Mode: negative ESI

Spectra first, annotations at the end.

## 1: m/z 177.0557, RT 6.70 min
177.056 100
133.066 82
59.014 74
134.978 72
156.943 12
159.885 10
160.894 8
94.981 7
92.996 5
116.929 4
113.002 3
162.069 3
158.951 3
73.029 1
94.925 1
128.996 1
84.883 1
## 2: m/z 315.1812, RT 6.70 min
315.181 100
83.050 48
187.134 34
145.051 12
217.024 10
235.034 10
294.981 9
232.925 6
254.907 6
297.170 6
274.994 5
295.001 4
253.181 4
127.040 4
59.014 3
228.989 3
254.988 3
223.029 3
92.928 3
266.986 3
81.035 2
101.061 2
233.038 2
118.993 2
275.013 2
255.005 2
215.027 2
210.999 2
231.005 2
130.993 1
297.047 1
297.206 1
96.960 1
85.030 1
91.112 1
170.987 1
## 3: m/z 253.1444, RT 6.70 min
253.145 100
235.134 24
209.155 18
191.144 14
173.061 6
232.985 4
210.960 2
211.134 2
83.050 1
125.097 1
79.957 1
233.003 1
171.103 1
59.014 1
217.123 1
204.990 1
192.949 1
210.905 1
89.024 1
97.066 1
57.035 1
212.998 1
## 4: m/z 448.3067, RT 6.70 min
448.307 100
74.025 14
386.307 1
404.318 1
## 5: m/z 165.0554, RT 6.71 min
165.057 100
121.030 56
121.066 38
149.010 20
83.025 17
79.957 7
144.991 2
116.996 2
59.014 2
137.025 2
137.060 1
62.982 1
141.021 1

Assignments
1 (177.0557): C10H9O3-; most likely C10H10O3 as [M-H]-. No structure assigned.
Candidates for C10H10O3 [M-H]-, with the chance of each: Mellein, CC1Cc2cccc(O)c2C(=O)O1, p=0.13 | 2-Methoxycinnamic acid, COc1ccccc1C=CC(=O)O, p=0.04 | not listed, p=0.83
Fragment ions: 177.056 = C10H9O3- (precursor) | 133.066 = C9H9O- | 59.014 = C2H3O2-
2 (315.1812): C16H27O6-; most likely C16H28O6 as [M-H]-. No structure assigned.
Candidates for C16H28O6 [M-H]-, with the chance of each: O=C(O)CCCCCCCCCOC(=O)CCCCC(=O)O (in silico), p=0.15 | 2-hydroxy-2-(9-hydroxynonyl)-1,3-dioxonane-4,9-dione, O=C1CCCCC(=O)OC(O)(CCCCCCCCCO)O1, p=0.08 | 2-hydroxy-2-(5-hydroxynonan-5-yl)-1,3-dioxonane-4,9-dione, CCCCC(O)(CCCC)C1(O)OC(=O)CCCCC(=O)O1, p=0.03 | not listed, p=0.74
Fragment ions: 315.181 = C16H27O6- (precursor) | 297.170 = C16H25O5- | 253.181 = C15H25O3- | 187.134 = C10H19O3- | 145.051 = C6H9O4- | 127.040 = C6H7O3- | 101.061 = C5H9O2- | 83.050 = C5H7O- | 81.035 = C5H5O- | 59.014 = C2H3O2-
3 (253.1444): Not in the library, but it fragments like 9,9a-dihydroxy-3,4a,5-trimethyl-5,6,7,8,8a,9-hexahydro-4H-benzo[f][1]benzofuran-2-one (CC1=C2CC3(C)C(C)CCCC3C(O)C2(O)OC1=O) offset by -12.0000 = -C. Likely C14H22O4, observed as [M-H]-. The link is tentative.
Fragment ions: 253.145 = C14H21O4- (precursor) | 235.134 = C14H19O3- | 209.155 = C13H21O2- | 191.144 = C13H19O- | 125.097 = C8H13O- | 97.066 = C6H9O- | 83.050 = C5H7O- | 59.014 = C2H3O2- | 57.035 = C3H5O-
4 (448.3067): Glycoursodeoxycholic acid, CC(CCC(=O)NCC(=O)O)C1CCC2C3C(O)CC4CC(O)CCC4(C)C3CCC12C or a close isomer (C26H43NO5, [M-H]-). Class: Steroids and steroid derivatives.
Candidates for C26H43NO5 [M-H]-, with the chance of each: glycodeoxycholic acid, CC(CCC(=O)NCC(=O)O)C1CCC2C3CCC4CC(O)CCC4(C)C3CC(O)C12C, p=0.30 | Glycoursodeoxycholic acid, CC(CCC(=O)NCC(=O)O)C1CCC2C3C(O)CC4CC(O)CCC4(C)C3CCC12C, p=0.14 | Glycohyodeoxycholic acid, CC(CCC(=O)NCC(=O)O)C1CCC2C3CC(O)C4CC(O)CCC4(C)C3CCC12C, p=0.07 | not listed, p=0.49
Fragment ions: 448.307 = C26H42NO5- (precursor) | 386.307 = C25H40NO2- | 74.025 = C2H4NO2-
5 (165.0554): Composition C9H9O3-; not identified further.
Fragment ions: 165.057 = C9H9O3- (precursor) | 121.066 = C8H9O- | 121.030 = C7H5O2-
